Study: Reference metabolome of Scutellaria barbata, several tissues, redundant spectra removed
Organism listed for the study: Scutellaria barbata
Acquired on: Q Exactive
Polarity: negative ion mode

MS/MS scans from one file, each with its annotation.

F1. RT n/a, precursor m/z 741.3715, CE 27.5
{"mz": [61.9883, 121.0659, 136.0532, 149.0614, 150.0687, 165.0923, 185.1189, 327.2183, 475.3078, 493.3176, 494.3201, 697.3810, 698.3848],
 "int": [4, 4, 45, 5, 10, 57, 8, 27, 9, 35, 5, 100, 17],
 "label": ["", "C8H9O-", "C8H8O2-•", "C9H9O2-", "C9H10O2-•", "C10H13O2-", "C10H17O3-", "C18H31O5-", "C28H43O6-", "C28H45O7-", "", "C36H57O13- loss of CO2", ""]}
What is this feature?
Likely formula C37H58O15 ([M-H]-, ion C37H57O15-). Confidence 0.91.

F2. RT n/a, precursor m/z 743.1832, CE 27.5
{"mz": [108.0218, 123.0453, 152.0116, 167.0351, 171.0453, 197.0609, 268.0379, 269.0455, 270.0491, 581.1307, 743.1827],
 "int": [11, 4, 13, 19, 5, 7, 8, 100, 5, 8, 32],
 "label": ["C6H4O2-•", "C7H7O2-", "C7H4O4-•", "C8H7O4-", "C11H7O2-", "C13H9O2-", "", "C15H9O5-", "", "C29H25O13-", "C35H35O18- precursor"]}
Best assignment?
Likely formula C35H36O18 ([M-H]-, ion C35H35O18-). Confidence 0.73.

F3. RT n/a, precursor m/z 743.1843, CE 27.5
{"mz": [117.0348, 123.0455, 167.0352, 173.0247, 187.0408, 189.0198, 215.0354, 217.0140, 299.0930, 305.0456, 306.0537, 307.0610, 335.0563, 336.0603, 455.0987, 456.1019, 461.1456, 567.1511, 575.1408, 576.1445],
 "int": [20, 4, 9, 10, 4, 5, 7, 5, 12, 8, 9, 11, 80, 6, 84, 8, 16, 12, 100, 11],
 "label": ["C8H5O-", "C7H7O2-", "C8H7O4-", "", "C11H7O3-", "", "C12H7O4-", "", "C17H15O5-", "", "", "C18H11O5-", "C19H11O6-", "", "C23H19O10-", "", "C23H25O10-", "C29H27O12-", "C27H27O14-", ""]}
What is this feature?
Likely formula C35H36O18 ([M-H]-, ion C35H35O18-). Confidence 0.99.
